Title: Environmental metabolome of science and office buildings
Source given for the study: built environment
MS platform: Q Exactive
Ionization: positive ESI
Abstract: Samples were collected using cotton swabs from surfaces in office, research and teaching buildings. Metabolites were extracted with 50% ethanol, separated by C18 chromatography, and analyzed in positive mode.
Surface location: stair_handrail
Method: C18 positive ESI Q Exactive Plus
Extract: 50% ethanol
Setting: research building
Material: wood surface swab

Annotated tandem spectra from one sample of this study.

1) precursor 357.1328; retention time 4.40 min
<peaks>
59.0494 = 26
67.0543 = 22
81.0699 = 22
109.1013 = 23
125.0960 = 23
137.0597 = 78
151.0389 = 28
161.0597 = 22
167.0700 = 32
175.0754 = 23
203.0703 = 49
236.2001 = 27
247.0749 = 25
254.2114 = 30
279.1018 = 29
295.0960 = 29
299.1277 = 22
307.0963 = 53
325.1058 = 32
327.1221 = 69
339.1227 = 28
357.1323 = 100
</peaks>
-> Fragment formulas: 327.1221 C19H19O5+, 325.1058 C19H17O5+, 307.0963 C19H15O4+, 203.0703 C12H11O3+, 167.0700 C9H11O3+, 137.0597 C8H9O2+. Ion formula C20H21O6+; adduct and structure open. Confidence 1.00.

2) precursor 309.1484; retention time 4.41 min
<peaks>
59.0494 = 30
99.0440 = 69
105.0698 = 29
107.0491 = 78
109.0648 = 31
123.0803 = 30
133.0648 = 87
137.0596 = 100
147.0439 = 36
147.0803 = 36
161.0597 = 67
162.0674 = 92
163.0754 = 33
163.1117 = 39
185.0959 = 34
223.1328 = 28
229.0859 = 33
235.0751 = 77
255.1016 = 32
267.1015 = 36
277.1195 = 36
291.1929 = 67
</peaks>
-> Ion formula C20H21O3+; adduct and structure open. Confidence 0.97.

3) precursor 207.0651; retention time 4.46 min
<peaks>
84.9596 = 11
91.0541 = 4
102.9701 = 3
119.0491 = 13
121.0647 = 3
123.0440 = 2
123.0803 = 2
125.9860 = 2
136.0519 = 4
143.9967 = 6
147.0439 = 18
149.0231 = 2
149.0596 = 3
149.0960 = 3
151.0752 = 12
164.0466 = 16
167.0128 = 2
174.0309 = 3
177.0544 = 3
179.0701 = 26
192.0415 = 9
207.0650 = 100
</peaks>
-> Peaks explained: 179.0701 C10H11O3+, 147.0439 C9H7O2+, 119.0491 C8H7O+. Ion formula C11H11O4+; adduct and structure open. Confidence 1.00.

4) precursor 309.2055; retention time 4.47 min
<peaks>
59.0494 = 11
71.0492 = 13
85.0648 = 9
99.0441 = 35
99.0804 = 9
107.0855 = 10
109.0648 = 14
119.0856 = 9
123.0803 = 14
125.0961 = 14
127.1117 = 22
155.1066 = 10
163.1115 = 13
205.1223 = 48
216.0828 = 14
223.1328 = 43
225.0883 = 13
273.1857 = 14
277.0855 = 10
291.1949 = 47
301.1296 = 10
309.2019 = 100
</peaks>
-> Peaks explained: 291.1949 C18H27O3+, 223.1328 C13H19O3+, 205.1223 C13H17O2+. Ion formula C18H29O4+; adduct and structure open. Confidence 0.99.

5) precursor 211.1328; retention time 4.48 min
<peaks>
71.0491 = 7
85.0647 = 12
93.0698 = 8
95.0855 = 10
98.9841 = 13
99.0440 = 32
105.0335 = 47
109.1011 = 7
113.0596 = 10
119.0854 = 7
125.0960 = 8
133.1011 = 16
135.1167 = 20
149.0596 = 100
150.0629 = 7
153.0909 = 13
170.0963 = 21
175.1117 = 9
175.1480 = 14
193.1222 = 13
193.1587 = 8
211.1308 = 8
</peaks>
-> Ion formula C12H19O3+; adduct and structure open. Confidence 1.00.

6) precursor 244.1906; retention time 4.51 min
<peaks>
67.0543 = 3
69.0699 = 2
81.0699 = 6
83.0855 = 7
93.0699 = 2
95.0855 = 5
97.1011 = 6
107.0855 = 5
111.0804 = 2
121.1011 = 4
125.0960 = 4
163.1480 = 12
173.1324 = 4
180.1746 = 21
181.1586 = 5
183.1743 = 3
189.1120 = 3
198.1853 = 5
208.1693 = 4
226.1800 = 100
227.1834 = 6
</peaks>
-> Main product ions: 226.1800 C13H24NO2+, 180.1746 C12H22N+. C13H26NO3+; most likely C13H25NO3 as [M+H]+. No structure assigned. Confidence 0.98.
Possible structures for C13H25NO3 [M+H]+ (probability): 13-amino-13-oxotridecanoic acid, NC(=O)CCCCCCCCCCCC(=O)O (in silico), p=21%; not listed, p=79%

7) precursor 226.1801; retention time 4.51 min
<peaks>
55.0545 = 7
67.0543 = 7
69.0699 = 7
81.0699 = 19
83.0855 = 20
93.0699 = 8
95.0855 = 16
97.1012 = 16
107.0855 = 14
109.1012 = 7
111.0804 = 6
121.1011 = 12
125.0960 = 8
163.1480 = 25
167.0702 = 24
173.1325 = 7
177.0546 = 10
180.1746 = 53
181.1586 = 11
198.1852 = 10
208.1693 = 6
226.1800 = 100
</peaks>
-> Ion formula C13H24NO2+; adduct and structure open. Confidence 1.00.

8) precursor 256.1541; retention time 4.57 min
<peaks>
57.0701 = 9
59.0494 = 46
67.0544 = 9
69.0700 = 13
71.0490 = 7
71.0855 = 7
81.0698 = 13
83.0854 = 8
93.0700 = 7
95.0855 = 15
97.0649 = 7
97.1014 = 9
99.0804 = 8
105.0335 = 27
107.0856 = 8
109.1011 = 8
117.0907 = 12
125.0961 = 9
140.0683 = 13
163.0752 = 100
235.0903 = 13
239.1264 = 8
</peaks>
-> C13H22NO4+; most likely C13H18O4 as [M+NH4]+. No structure assigned. Likely class: Benzene and substituted derivatives. Confidence 1.00.

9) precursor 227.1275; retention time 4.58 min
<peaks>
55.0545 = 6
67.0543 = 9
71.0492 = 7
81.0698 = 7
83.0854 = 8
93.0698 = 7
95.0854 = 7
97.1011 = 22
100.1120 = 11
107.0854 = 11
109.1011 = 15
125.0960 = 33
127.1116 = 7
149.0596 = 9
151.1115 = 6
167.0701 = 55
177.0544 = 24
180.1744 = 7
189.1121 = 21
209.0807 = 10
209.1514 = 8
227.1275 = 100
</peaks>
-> Main product ions: 189.1121 C9H17O4+, 167.0701 C9H11O3+, 125.0960 C8H13O+, 97.1011 C7H13+. Ion formula C12H19O4+; adduct and structure open. May be an in-source fragment. Confidence 0.99.

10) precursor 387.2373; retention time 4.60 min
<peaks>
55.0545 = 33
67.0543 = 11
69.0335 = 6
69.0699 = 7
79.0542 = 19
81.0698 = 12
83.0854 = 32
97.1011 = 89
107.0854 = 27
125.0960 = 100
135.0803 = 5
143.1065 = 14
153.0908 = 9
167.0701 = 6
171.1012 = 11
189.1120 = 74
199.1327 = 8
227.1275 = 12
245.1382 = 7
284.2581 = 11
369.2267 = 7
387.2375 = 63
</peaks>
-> Fragment formulas: 189.1120 C9H17O4+, 125.0960 C8H13O+, 97.1011 C7H13+, 55.0545 C4H7+. Ion formula C20H35O7+; adduct and structure open. Confidence 1.00.

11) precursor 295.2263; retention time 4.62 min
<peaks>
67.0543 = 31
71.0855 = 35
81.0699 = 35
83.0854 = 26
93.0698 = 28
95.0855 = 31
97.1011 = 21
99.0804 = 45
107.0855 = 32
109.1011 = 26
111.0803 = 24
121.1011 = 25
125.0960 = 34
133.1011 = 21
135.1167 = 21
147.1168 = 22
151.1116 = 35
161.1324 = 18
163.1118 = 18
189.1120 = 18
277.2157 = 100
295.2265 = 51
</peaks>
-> Ion formula C18H31O3+; adduct and structure open. Confidence 1.00.

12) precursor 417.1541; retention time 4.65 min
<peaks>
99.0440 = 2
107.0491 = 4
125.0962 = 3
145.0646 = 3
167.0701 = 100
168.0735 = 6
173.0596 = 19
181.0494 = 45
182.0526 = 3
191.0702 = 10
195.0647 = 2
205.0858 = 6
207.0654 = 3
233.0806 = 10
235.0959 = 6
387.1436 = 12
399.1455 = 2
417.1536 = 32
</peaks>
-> Assigned ions: 181.0494 C9H9O4+, 167.0701 C9H11O3+. Ion formula C22H25O8+; adduct and structure open. Confidence 1.00.
